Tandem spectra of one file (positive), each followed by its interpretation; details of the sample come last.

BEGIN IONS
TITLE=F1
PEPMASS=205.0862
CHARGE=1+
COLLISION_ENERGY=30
149.023 100 C8H5O3+ (loss of C4H8)
END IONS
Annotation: Ion formula C12H13O3+; adduct and structure open. (p = 1.00). Observed at 9.3 min.
Chance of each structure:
  10% Monobutyl phthalate, CCCCOC(=O)c1ccccc1C(=O)O as [M+H-H2O]+
  3% 4-acetyl-2-prop-2-enoxybenzaldehyde, C=CCOc1cc(C(C)=O)ccc1C=O as [M+H]+
  87% not listed

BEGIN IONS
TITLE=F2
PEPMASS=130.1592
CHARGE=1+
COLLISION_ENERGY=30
74.097 10 C4H12N+ (loss of C4H8)
86.096 2
88.112 48 C5H14N+ (loss of C3H6)
130.159 100 C8H20N+ precursor
END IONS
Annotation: Ion formula C8H20N+; adduct and structure open. (p = 1.00). Observed at 9.2 min.

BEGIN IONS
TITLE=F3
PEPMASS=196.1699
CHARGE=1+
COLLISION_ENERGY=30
81.070 1 C6H9+
84.045 1 C4H6NO+
95.085 1 C7H11+
196.170 100 C12H22NO+ precursor
END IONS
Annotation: Ion formula C12H22NO+; adduct and structure open. (p = 1.00). Observed at 9.4 min.

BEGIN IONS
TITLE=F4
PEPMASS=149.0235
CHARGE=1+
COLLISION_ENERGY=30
93.034 3 C6H5O+ (loss of C2O2)
111.044 2
121.028 23 C7H5O2+ (loss of CO)
121.039 5
149.024 100 C8H5O3+ precursor
END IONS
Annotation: Ion formula C8H5O3+; adduct and structure open. (p = 1.00). Observed at 9.3 min.

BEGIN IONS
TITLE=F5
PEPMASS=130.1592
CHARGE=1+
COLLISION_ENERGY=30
74.097 10 C4H12N+ (loss of C4H8)
86.096 1
88.112 54 C5H14N+ (loss of C3H6)
130.159 100 C8H20N+ precursor
END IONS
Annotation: Ion formula C8H20N+; adduct and structure open. Class: Organonitrogen compounds. (p = 1.00). Observed at 9.4 min.

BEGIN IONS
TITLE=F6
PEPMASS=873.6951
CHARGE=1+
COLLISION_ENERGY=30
73.047 1
79.054 2 C6H7+
81.070 4 C6H9+
83.086 2 C6H11+
91.058 2
93.070 2 C7H9+
95.086 3 C7H11+
97.073 3
97.081 1
107.086 1 C8H11+
109.101 1 C8H13+
121.101 2 C9H13+
135.117 1 C10H15+
167.055 2 C5H11O6+
225.044 1
239.096 1
285.011 1
299.063 2
355.070 2
359.028 3
429.089 1
571.473 2 C37H63O4+
573.489 2 C37H65O4+
593.456 4
595.469 3 C37H64NaO4+
597.492 1
619.469 3 C39H64NaO4+
873.696 100 C55H94NaO6+ precursor
END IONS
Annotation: Tentative composition C55H94NaO6+. Observed at 9.3 min.

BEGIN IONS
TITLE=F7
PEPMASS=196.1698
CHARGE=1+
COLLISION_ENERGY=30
81.070 1 C6H9+
84.044 1 C4H6NO+
95.086 1 C7H11+
196.170 100 C12H22NO+ precursor
END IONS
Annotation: Ion formula C12H22NO+; adduct and structure open. (p = 1.00). Observed at 9.3 min.

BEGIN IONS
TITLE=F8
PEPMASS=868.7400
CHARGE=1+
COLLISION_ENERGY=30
71.086 7 C5H11+
79.054 12 C6H7+
81.070 19 C6H9+
83.086 6 C6H11+
85.101 5 C6H13+
91.054 6 C7H7+
93.070 16 C7H9+
95.086 22 C7H11+
105.070 6 C8H9+
107.086 11 C8H11+
109.101 12 C8H13+
119.086 6 C9H11+
121.101 15 C9H13+
123.117 5 C9H15+
131.085 5 C10H11+
133.101 6 C10H13+
135.117 11 C10H15+
145.101 4 C11H13+
147.117 5 C11H15+
149.133 5 C11H17+
159.117 4 C12H15+
173.133 5 C13H17+
243.211 4 C18H27+
261.221 17 C18H29O+
313.275 4 C19H37O3+
317.248 6 C21H33O2+
573.488 100 C37H65O4+
595.472 54 C39H63O4+
END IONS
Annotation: triacylglycerol; TG 52:6; C55H94O6; [M+NH4]+. Sum composition; the individual chains are not resolved. Observed at 9.4 min.

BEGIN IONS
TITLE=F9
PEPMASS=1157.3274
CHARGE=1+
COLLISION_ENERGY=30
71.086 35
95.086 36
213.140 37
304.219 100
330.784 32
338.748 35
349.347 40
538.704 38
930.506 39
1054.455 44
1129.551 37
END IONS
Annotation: Not annotated. Observed at 9.3 min.

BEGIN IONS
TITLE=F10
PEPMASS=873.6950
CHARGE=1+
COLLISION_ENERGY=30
71.086 1 C5H11+
79.054 1 C6H7+
81.070 3 C6H9+
83.086 1 C6H11+
85.101 1 C6H13+
91.054 1 C7H7+
93.070 2 C7H9+
95.086 3 C7H11+
97.073 4
97.081 1
107.086 1 C8H11+
109.101 1 C8H13+
119.086 1 C9H11+
121.101 2 C9H13+
123.117 1 C9H15+
135.117 1 C10H15+
149.133 1 C11H17+
301.216 1 C20H29O2+
573.488 3 C37H65O4+
593.458 1 C39H61O4+
595.471 7 C37H64NaO4+
617.456 3 C39H62NaO4+
619.471 1 C39H64NaO4+
873.695 100 C55H94NaO6+ precursor
END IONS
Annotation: Ion C55H94NaO6+, likely [M+Na]+ of C55H94O6; structure open. Class: Glycerolipids. (p = 0.97). Observed at 9.3 min.

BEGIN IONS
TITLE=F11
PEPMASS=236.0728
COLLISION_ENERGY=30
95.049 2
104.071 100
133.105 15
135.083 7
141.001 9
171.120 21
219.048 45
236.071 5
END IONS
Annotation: No annotation. Observed at 9.4 min.

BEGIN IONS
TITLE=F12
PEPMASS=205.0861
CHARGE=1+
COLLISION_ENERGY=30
121.029 2
149.023 100 C8H5O3+ (loss of C4H8)
END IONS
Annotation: Ion formula C12H13O3+; adduct and structure open. (p = 1.00). Observed at 9.3 min.
Chance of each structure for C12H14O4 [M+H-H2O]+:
  10% Monobutyl phthalate, CCCCOC(=O)c1ccccc1C(=O)O
  90% not listed

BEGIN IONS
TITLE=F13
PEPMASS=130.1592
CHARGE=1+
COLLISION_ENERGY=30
74.097 10 C4H12N+ (loss of C4H8)
88.112 52 C5H14N+ (loss of C3H6)
130.159 100 C8H20N+ precursor
END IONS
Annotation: Ion formula C8H20N+; adduct and structure open. Class: Organonitrogen compounds. (p = 1.00). Observed at 9.3 min.

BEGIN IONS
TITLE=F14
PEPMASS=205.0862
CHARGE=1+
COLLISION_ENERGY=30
149.024 100 C8H5O3+ (loss of C4H8)
END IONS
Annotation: Ion formula C12H13O3+; adduct and structure open. (p = 0.96). Observed at 9.2 min.

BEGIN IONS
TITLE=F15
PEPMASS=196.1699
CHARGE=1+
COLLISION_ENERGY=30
81.070 1 C6H9+
84.045 1 C4H6NO+
95.086 1 C7H11+
196.170 100 C12H22NO+ precursor
END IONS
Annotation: Ion formula C12H22NO+; adduct and structure open. (p = 1.00). Observed at 9.2 min.

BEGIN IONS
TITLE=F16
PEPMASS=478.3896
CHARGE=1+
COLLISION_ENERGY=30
88.112 100 C5H14N+
END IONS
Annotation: Tentative composition C29H52NO4+. Class: Steroids and steroid derivatives. (p = 0.86). Observed at 9.4 min.

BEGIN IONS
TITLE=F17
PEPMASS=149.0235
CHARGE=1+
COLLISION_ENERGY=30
93.034 2 C6H5O+ (loss of C2O2)
111.044 2
121.029 23 C7H5O2+ (loss of CO)
121.040 4
149.023 100 C8H5O3+ precursor
END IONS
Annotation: Ion formula C8H5O3+; adduct and structure open. (p = 1.00). Observed at 9.4 min.

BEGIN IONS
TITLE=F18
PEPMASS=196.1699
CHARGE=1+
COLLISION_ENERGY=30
81.070 1 C6H9+
84.045 1 C4H6NO+
95.085 1 C7H11+
196.170 100 C12H22NO+ precursor
END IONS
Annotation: Ion formula C12H22NO+; adduct and structure open. (p = 1.00). Observed at 9.3 min.

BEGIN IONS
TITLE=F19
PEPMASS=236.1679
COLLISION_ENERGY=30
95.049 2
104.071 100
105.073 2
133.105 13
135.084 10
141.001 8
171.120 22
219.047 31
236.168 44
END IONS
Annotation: Unknown. Observed at 9.4 min.

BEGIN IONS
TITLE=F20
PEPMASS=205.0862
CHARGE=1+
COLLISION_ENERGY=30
121.029 2
149.023 100 C8H5O3+ (loss of C4H8)
END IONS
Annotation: Ion formula C12H13O3+; adduct and structure open. (p = 0.97). Observed at 9.4 min.

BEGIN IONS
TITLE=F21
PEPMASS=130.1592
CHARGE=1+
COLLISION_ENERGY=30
74.096 14 C4H12N+ (loss of C4H8)
88.112 59 C5H14N+ (loss of C3H6)
130.159 100 C8H20N+ precursor
END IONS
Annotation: Ion formula C8H20N+; adduct and structure open. Class: Organonitrogen compounds. (p = 1.00). Observed at 9.3 min.

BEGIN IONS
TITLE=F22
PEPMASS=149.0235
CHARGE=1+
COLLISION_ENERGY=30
93.034 3 C6H5O+ (loss of C2O2)
111.044 1
121.029 23 C7H5O2+ (loss of CO)
121.040 4
142.979 1
149.024 100 C8H5O3+ precursor
END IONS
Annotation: Ion formula C8H5O3+; adduct and structure open. (p = 1.00). Observed at 9.3 min.

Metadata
Species: Arabidopsis thaliana
MS platform: Thermo Q Exactive HF hybrid Orbitrap
Material: plant tissue
Method: lipidomics, CSH C18, positive mode
Data set: Arabidopsis Nit1 knockout metabolomics
